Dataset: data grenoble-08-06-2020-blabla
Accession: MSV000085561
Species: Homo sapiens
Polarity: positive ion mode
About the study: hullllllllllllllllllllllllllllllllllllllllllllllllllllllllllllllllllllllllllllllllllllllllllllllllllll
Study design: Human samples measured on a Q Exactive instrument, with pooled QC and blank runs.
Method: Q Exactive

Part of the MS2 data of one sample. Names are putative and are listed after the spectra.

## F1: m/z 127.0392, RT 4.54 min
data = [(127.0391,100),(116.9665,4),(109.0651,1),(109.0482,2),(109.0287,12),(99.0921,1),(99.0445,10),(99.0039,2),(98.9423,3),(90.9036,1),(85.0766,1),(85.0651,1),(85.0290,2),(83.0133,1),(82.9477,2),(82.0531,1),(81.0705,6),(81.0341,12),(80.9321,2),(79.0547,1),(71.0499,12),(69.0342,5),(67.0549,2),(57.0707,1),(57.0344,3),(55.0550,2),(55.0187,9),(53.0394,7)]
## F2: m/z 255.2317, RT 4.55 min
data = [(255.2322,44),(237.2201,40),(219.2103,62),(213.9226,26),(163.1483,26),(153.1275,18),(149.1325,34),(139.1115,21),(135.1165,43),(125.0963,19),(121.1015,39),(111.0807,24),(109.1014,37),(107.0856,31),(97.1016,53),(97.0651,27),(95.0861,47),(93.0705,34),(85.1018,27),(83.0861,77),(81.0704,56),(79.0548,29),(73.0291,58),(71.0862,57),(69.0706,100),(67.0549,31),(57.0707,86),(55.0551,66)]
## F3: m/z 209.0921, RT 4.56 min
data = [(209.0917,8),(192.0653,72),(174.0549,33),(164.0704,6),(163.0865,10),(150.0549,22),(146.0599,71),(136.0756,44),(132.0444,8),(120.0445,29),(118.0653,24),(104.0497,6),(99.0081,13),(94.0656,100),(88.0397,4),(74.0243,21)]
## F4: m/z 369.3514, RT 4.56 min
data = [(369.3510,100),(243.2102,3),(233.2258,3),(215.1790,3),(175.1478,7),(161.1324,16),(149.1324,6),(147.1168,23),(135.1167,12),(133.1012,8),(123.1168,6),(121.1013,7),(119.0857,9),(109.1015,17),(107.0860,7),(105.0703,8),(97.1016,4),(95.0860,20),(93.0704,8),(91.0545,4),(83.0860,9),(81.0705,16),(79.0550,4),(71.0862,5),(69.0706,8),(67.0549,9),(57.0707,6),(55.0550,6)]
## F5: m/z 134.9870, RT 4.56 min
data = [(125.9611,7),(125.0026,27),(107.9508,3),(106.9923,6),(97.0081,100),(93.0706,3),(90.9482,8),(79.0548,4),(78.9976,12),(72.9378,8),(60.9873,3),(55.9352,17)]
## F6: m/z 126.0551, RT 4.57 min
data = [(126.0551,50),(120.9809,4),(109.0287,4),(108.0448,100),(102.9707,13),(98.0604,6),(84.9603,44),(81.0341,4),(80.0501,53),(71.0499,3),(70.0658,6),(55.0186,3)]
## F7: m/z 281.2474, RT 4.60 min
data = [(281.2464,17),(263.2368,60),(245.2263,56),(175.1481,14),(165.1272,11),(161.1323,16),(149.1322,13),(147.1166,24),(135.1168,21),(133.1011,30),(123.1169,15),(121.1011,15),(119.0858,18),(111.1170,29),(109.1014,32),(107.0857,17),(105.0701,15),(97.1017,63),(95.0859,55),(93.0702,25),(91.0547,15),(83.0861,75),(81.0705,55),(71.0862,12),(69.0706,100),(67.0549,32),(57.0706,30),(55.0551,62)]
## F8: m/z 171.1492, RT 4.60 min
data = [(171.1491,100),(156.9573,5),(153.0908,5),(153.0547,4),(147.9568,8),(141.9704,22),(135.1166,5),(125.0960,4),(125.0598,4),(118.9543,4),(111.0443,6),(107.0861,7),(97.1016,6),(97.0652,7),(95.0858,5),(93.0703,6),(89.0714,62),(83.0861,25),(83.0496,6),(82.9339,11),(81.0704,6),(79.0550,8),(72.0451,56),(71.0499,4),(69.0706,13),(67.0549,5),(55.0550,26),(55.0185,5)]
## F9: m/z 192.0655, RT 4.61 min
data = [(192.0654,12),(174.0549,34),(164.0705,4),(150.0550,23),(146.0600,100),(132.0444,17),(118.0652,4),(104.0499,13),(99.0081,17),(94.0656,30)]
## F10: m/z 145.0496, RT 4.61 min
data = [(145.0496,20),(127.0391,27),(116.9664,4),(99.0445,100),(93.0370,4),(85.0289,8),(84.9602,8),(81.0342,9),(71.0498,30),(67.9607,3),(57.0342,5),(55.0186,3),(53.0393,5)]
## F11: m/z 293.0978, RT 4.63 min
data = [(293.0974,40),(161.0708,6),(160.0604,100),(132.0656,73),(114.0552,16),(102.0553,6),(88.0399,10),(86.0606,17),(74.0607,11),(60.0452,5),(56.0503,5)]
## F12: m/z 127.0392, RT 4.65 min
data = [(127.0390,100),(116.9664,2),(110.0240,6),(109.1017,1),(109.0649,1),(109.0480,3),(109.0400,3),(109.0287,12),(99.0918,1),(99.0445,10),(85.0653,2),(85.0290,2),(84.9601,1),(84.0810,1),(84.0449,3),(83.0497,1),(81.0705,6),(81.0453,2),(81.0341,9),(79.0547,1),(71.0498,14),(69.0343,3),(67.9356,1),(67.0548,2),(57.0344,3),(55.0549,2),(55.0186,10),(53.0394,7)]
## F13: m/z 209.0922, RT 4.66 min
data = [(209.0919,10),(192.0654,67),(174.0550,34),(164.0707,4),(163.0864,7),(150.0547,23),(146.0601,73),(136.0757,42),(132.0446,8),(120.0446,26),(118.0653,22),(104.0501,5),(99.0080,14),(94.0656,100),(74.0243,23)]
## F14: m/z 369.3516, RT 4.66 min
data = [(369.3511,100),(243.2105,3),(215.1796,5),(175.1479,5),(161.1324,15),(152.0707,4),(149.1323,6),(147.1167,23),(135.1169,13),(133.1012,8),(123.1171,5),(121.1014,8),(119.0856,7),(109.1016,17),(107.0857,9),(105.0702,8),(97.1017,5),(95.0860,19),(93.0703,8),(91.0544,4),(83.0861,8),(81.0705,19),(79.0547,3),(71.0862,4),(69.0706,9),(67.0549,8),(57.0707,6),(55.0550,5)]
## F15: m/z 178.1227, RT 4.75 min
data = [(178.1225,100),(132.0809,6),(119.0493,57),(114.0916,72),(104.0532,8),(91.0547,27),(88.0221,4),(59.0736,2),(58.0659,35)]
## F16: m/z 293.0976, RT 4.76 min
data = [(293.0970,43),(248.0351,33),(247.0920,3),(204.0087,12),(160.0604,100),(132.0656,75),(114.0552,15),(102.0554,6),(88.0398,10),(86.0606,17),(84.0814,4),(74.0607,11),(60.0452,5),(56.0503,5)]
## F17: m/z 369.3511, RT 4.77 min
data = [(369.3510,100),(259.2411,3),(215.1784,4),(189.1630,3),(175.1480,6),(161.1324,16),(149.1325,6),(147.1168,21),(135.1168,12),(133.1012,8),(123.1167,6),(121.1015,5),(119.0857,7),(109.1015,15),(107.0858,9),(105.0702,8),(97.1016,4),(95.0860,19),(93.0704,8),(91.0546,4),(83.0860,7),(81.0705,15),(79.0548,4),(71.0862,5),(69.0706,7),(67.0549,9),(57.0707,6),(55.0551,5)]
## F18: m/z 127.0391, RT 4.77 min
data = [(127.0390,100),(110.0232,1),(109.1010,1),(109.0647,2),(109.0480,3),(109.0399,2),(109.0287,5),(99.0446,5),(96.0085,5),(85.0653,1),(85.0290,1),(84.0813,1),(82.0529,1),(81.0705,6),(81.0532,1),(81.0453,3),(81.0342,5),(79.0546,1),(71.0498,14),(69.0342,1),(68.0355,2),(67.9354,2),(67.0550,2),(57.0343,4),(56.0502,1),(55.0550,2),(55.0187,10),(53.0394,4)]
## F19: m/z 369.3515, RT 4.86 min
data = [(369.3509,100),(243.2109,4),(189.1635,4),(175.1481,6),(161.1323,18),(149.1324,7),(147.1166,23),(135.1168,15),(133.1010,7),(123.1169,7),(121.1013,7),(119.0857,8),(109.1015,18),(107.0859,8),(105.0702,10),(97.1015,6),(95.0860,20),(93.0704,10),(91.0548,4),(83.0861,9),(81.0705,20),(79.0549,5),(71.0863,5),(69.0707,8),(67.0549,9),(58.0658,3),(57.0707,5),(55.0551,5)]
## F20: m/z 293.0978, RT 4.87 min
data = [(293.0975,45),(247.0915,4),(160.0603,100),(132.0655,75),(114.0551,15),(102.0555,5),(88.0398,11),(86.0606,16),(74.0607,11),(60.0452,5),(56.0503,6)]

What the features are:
F1 (127.0392): Ion formula C6H7O3+; adduct and structure open. Likely class: Pyrans.
Assigned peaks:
53.0394 C4H5+ loss of C2H2O3
55.0187 C3H3O+ loss of C3H4O2
55.0550 C4H7+ loss of C2O3
57.0344 C3H5O+ loss of C3H2O2
69.0342 C4H5O+ loss of C2H2O2
71.0499 C4H7O+ loss of C2O2
81.0341 C5H5O+ loss of CH2O2
83.0133 C4H3O2+ loss of C2H4O
85.0290 C4H5O2+ loss of C2H2O
99.0445 C5H7O2+ loss of CO
109.0287 C6H5O2+ loss of H2O
127.0391 precursor
F2 (255.2317): Ion formula C16H31O2+; adduct and structure open. Likely class: Fatty Acyls.
Assigned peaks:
55.0551 C4H7+
57.0707 C4H9+
67.0549 C5H7+
69.0706 C5H9+
71.0862 C5H11+
73.0291 C3H5O2+
79.0548 C6H7+
81.0704 C6H9+
83.0861 C6H11+
85.1018 C6H13+
93.0705 C7H9+
95.0861 C7H11+
97.0651 C6H9O+
97.1016 C7H13+
107.0856 C8H11+
109.1014 C8H13+
111.0807 C7H11O+
121.1015 C9H13+
125.0963 C8H13O+
135.1165 C10H15+
139.1115 C9H15O+
153.1275 C10H17O+
255.2322 precursor
F3 (209.0921): [M+H]+, C10H12N2O3, Nc1ccccc1C(=O)CC(N)C(=O)O, Kynurenine [level 2]. (Organic oxygen compounds / Organooxygen compounds).
Assigned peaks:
74.0243 C2H4NO2+
88.0397 C3H6NO2+
94.0656 C6H8N+ from *c1ccccc1N
99.0081 C4H3O3+
104.0497 C7H6N+
118.0653 C8H8N+ loss of C2H5NO3
120.0445 C7H6NO+ from *C(=O)c1ccccc1N
132.0444 C8H6NO+ loss of C2H7NO2
136.0756 C8H10NO+ from *CC(=O)c1ccccc1N
146.0599 C9H8NO+ loss of CH5NO2
150.0549 C8H8NO2+ loss of C2H5NO
163.0865 C9H11N2O+ loss of CH2O2
164.0704 C9H10NO2+ loss of CH3NO
174.0549 C10H8NO2+ loss of H2O + NH3
192.0653 C10H10NO3+ loss of NH3
209.0917 precursor
F4 (369.3514): Ion formula C27H45+; adduct and structure open. Likely class: Steroids and steroid derivatives.
Assigned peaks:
55.0550 C4H7+
57.0707 C4H9+
67.0549 C5H7+
69.0706 C5H9+
71.0862 C5H11+
79.0550 C6H7+
81.0705 C6H9+
83.0860 C6H11+
91.0545 C7H7+
93.0704 C7H9+
95.0860 C7H11+
97.1016 C7H13+
105.0703 C8H9+
107.0860 C8H11+
109.1015 C8H13+
119.0857 C9H11+
121.1013 C9H13+
123.1168 C9H15+
133.1012 C10H13+
135.1167 C10H15+
147.1168 C11H15+
149.1324 C11H17+
161.1324 C12H17+
175.1478 C13H19+
369.3510 precursor
F5 (134.9870): Unknown.
F6 (126.0551): Likely formula C6H7NO2 ([M+H]+, ion C6H8NO2+). Likely class: Phenols.
Assigned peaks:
70.0658 C4H8N+ loss of C2O2
80.0501 C5H6N+ loss of CH2O2
98.0604 C5H8NO+ loss of CO
108.0448 C6H6NO+ loss of H2O
126.0551 precursor
Possible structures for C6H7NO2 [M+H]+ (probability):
4-aminobenzene-1,3-diol, Nc1ccc(O)cc1O, p=0.09
4-Aminocatechol, Nc1ccc(O)c(O)c1, p=0.09
3-aminobenzene-1,2-diol, Nc1cccc(O)c1O, p=0.07
2-aminobenzene-1,3-diol, Nc1c(O)cccc1O, p=0.05
aminohydroquinone, Nc1cc(O)ccc1O, p=0.04
none of these, p=0.66
F7 (281.2474): Ion formula C18H33O2+; adduct and structure open. Likely class: Fatty Acyls.
Assigned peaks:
55.0551 C4H7+
57.0706 C4H9+
67.0549 C5H7+
69.0706 C5H9+
71.0862 C5H11+
81.0705 C6H9+
83.0861 C6H11+
91.0547 C7H7+
93.0702 C7H9+
95.0859 C7H11+
97.1017 C7H13+
105.0701 C8H9+
107.0857 C8H11+
109.1014 C8H13+
111.1170 C8H15+
119.0858 C9H11+
121.1011 C9H13+
123.1169 C9H15+
133.1011 C10H13+
135.1168 C10H15+
147.1166 C11H15+
149.1322 C11H17+
165.1272 C11H17O+
245.2263 C18H29+ loss of 2 H2O
263.2368 C18H31O+ loss of H2O
281.2464 precursor
F8 (171.1492): Likely formula C9H18N2O ([M+H]+, ion C9H19N2O+).
Assigned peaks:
55.0185 C3H3O+
55.0550 C4H7+
67.0549 C5H7+
69.0706 C5H9+
71.0499 C4H7O+
72.0451 C3H6NO+ loss of C6H13N
79.0550 C6H7+ loss of C3H12N2O
81.0704 C6H9+ loss of C3H10N2O
83.0496 C5H7O+ loss of C4H12N2
83.0861 C6H11+ loss of C3H8N2O
89.0714 C3H9N2O+ loss of C6H10
93.0703 C7H9+ loss of C2H10N2O
95.0858 C7H11+ loss of C2H8N2O
97.0652 C6H9O+ loss of C3H10N2
97.1016 C7H13+ loss of C2H6N2O
107.0861 C8H11+ loss of CH8N2O
125.0960 C8H13O+ loss of CH6N2
171.1491 precursor
Possible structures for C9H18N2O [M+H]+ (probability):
3-Cyclohexyl-1,1-dimethylurea, CN(C)C(=O)NC1CCCCC1, p=0.45
none of these, p=0.55
F9 (192.0655): Ion formula C10H10NO3+; adduct and structure open.
Assigned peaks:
94.0656 C6H8N+ loss of C4H2O3
99.0081 C4H3O3+ loss of C6H7N
104.0499 C7H6N+ loss of C3H4O3
132.0444 C8H6NO+ loss of C2H4O2
146.0600 C9H8NO+ loss of CH2O2
150.0550 C8H8NO2+ loss of C2H2O
164.0705 C9H10NO2+ loss of CO
174.0549 C10H8NO2+ loss of H2O
192.0654 precursor
F10 (145.0496): Ion formula C6H9O4+; adduct and structure open.
Assigned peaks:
53.0393 C4H5+ loss of C2H4O4
57.0342 C3H5O+ loss of C3H4O3
71.0498 C4H7O+ loss of C2H2O3
81.0342 C5H5O+ loss of CH2O2 + H2O
85.0289 C4H5O2+ loss of C2H4O2
99.0445 C5H7O2+ loss of CH2O2
127.0391 C6H7O3+ loss of H2O
145.0496 precursor
F11 (293.0978): [M+H]+, C10H16N2O8, O=C(O)CN(CCN(CC(=O)O)CC(=O)O)CC(=O)O, EDTA [level 2]. Class: Organic acids and derivatives / Carboxylic acids and derivatives.
Assigned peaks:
56.0503 C3H6N+
60.0452 C2H6NO+
74.0607 C3H8NO+
86.0606 C4H8NO+
88.0399 C3H6NO2+
102.0553 C4H8NO2+
114.0552 C5H8NO2+
132.0656 C5H10NO3+
160.0604 C6H10NO4+ from *CCN(CC(=O)O)CC(=O)O
293.0974 precursor
F12 (127.0392): Ion formula C6H7O3+; adduct and structure open.
Assigned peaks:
53.0394 C4H5+ loss of C2H2O3
55.0186 C3H3O+ loss of C3H4O2
55.0549 C4H7+ loss of C2O3
57.0344 C3H5O+ loss of C3H2O2
69.0343 C4H5O+ loss of C2H2O2
71.0498 C4H7O+ loss of C2O2
81.0341 C5H5O+ loss of CH2O2
83.0497 C5H7O+ loss of CO2
85.0290 C4H5O2+ loss of C2H2O
99.0445 C5H7O2+ loss of CO
109.0287 C6H5O2+ loss of H2O
127.0390 precursor
F13 (209.0922): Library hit: Kynurenine; C10H12N2O3; [M+H]+; Nc1ccccc1C(=O)CC(N)C(=O)O. Isomers are not excluded. Compound class: Organic oxygen compounds / Organooxygen compounds.
Assigned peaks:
74.0243 C2H4NO2+
94.0656 C6H8N+ from *c1ccccc1N
99.0080 C4H3O3+
104.0501 C7H6N+
118.0653 C8H8N+ loss of C2H5NO3
120.0446 C7H6NO+ from *C(=O)c1ccccc1N
132.0446 C8H6NO+ loss of C2H7NO2
136.0757 C8H10NO+ from *CC(=O)c1ccccc1N
146.0601 C9H8NO+ loss of CH5NO2
150.0547 C8H8NO2+ loss of C2H5NO
163.0864 C9H11N2O+ loss of CH2O2
164.0707 C9H10NO2+ loss of CH3NO
174.0550 C10H8NO2+ loss of H2O + NH3
192.0654 C10H10NO3+ loss of NH3
209.0919 precursor
F14 (369.3516): Ion formula C27H45+; adduct and structure open. Likely class: Steroids and steroid derivatives.
Assigned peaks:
55.0550 C4H7+
57.0707 C4H9+
67.0549 C5H7+
69.0706 C5H9+
71.0862 C5H11+
79.0547 C6H7+
81.0705 C6H9+
83.0861 C6H11+
91.0544 C7H7+
93.0703 C7H9+
95.0860 C7H11+
97.1017 C7H13+
105.0702 C8H9+
107.0857 C8H11+
109.1016 C8H13+
119.0856 C9H11+
121.1014 C9H13+
123.1171 C9H15+
133.1012 C10H13+
135.1169 C10H15+
147.1167 C11H15+
149.1323 C11H17+
161.1324 C12H17+
175.1479 C13H19+
215.1796 C16H23+
243.2105 C18H27+
369.3511 precursor
Possible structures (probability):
Cholestan-3-One, CC(C)CCCC(C)C1CCC2C3CCC4CC(=O)CCC4(C)C3CCC12C as [M+H-H2O]+, p=0.18
5-beta-cholestan-3-beta,6-beta-diol, CC(C)CCCC(C)C1CCC2C3CC(O)C4CC(O)CCC4(C)C3CCC12C as [M+H-2H2O]+, p=0.07
5beta-cholestane-3alpha,7alpha-diol, CC(C)CCCC(C)C1CCC2C3C(O)CC4CC(O)CCC4(C)C3CCC12C as [M+H-2H2O]+, p=0.06
5alpha-Hydroxycholesterol, CC(C)CCCC(C)C1CCC2C3CCC4(O)CC(O)CCC4(C)C3CCC12C as [M+H-2H2O]+, p=0.06
CC(C)CCCC(C)C1CCC2C3CCC4CC(O)CC(O)C4(C)C3CCC12C as [M+H-2H2O]+, p=0.05
none of these, p=0.58
F15 (178.1227): Ion formula C11H16NO+; adduct and structure open.
Assigned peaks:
58.0659 C3H8N+
91.0547 C7H7+ loss of C4H9NO
114.0916 C6H12NO+ loss of C5H4
119.0493 C8H7O+ loss of C3H9N
132.0809 C9H10N+ loss of C2H6O
178.1225 precursor
Possible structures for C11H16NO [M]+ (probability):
(2-formylphenyl)methyl-trimethylazanium, C[N+](C)(C)Cc1ccccc1C=O, p=0.07
trimethyl(phenacyl)azanium, C[N+](C)(C)CC(=O)c1ccccc1, p=0.03
none of these, p=0.90
F16 (293.0976): Level 2: EDTA | C10H16N2O8 | [M+H]+ | O=C(O)CN(CCN(CC(=O)O)CC(=O)O)CC(=O)O. (Organic acids and derivatives / Carboxylic acids and derivatives).
Assigned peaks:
56.0503 C3H6N+
60.0452 C2H6NO+
74.0607 C3H8NO+
86.0606 C4H8NO+
88.0398 C3H6NO2+
102.0554 C4H8NO2+
114.0552 C5H8NO2+
132.0656 C5H10NO3+
160.0604 C6H10NO4+ from *CCN(CC(=O)O)CC(=O)O
293.0970 precursor
F17 (369.3511): Ion formula C27H45+; adduct and structure open. Likely class: Steroids and steroid derivatives.
Assigned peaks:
55.0551 C4H7+
57.0707 C4H9+
67.0549 C5H7+
69.0706 C5H9+
71.0862 C5H11+
79.0548 C6H7+
81.0705 C6H9+
83.0860 C6H11+
91.0546 C7H7+
93.0704 C7H9+
95.0860 C7H11+
97.1016 C7H13+
105.0702 C8H9+
107.0858 C8H11+
109.1015 C8H13+
119.0857 C9H11+
121.1015 C9H13+
123.1167 C9H15+
133.1012 C10H13+
135.1168 C10H15+
147.1168 C11H15+
149.1325 C11H17+
161.1324 C12H17+
175.1480 C13H19+
369.3510 precursor
Possible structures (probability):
Cholestan-3-One, CC(C)CCCC(C)C1CCC2C3CCC4CC(=O)CCC4(C)C3CCC12C as [M+H-H2O]+, p=0.18
5-beta-cholestan-3-beta,6-beta-diol, CC(C)CCCC(C)C1CCC2C3CC(O)C4CC(O)CCC4(C)C3CCC12C as [M+H-2H2O]+, p=0.07
5beta-cholestane-3alpha,7alpha-diol, CC(C)CCCC(C)C1CCC2C3C(O)CC4CC(O)CCC4(C)C3CCC12C as [M+H-2H2O]+, p=0.06
5alpha-Hydroxycholesterol, CC(C)CCCC(C)C1CCC2C3CCC4(O)CC(O)CCC4(C)C3CCC12C as [M+H-2H2O]+, p=0.06
CC(C)CCCC(C)C1CCC2C3CCC4CC(O)CC(O)C4(C)C3CCC12C as [M+H-2H2O]+, p=0.05
none of these, p=0.58
F18 (127.0391): Ion formula C6H7O3+; adduct and structure open.
Assigned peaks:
53.0394 C4H5+ loss of C2H2O3
55.0187 C3H3O+ loss of C3H4O2
55.0550 C4H7+ loss of C2O3
57.0343 C3H5O+ loss of C3H2O2
69.0342 C4H5O+ loss of C2H2O2
71.0498 C4H7O+ loss of C2O2
81.0342 C5H5O+ loss of CH2O2
85.0290 C4H5O2+ loss of C2H2O
99.0446 C5H7O2+ loss of CO
109.0287 C6H5O2+ loss of H2O
127.0390 precursor
F19 (369.3515): Ion formula C27H45+; adduct and structure open. Likely class: Steroids and steroid derivatives.
Assigned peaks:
55.0551 C4H7+
57.0707 C4H9+
67.0549 C5H7+
69.0707 C5H9+
71.0863 C5H11+
79.0549 C6H7+
81.0705 C6H9+
83.0861 C6H11+
91.0548 C7H7+
93.0704 C7H9+
95.0860 C7H11+
97.1015 C7H13+
105.0702 C8H9+
107.0859 C8H11+
109.1015 C8H13+
119.0857 C9H11+
121.1013 C9H13+
123.1169 C9H15+
133.1010 C10H13+
135.1168 C10H15+
147.1166 C11H15+
149.1324 C11H17+
161.1323 C12H17+
175.1481 C13H19+
189.1635 C14H21+
243.2109 C18H27+
369.3509 precursor
Possible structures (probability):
Cholestan-3-One, CC(C)CCCC(C)C1CCC2C3CCC4CC(=O)CCC4(C)C3CCC12C as [M+H-H2O]+, p=0.18
5-beta-cholestan-3-beta,6-beta-diol, CC(C)CCCC(C)C1CCC2C3CC(O)C4CC(O)CCC4(C)C3CCC12C as [M+H-2H2O]+, p=0.07
5beta-cholestane-3alpha,7alpha-diol, CC(C)CCCC(C)C1CCC2C3C(O)CC4CC(O)CCC4(C)C3CCC12C as [M+H-2H2O]+, p=0.06
5alpha-Hydroxycholesterol, CC(C)CCCC(C)C1CCC2C3CCC4(O)CC(O)CCC4(C)C3CCC12C as [M+H-2H2O]+, p=0.06
CC(C)CCCC(C)C1CCC2C3CCC4CC(O)CC(O)C4(C)C3CCC12C as [M+H-2H2O]+, p=0.05
none of these, p=0.58
F20 (293.0978): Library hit: EDTA; C10H16N2O8; [M+H]+; O=C(O)CN(CCN(CC(=O)O)CC(=O)O)CC(=O)O. Belongs to Carboxylic acids and derivatives.
Assigned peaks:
56.0503 C3H6N+
60.0452 C2H6NO+
74.0607 C3H8NO+
86.0606 C4H8NO+
88.0398 C3H6NO2+
102.0555 C4H8NO2+
114.0551 C5H8NO2+
132.0655 C5H10NO3+
160.0603 C6H10NO4+ from *CCN(CC(=O)O)CC(=O)O
293.0975 precursor
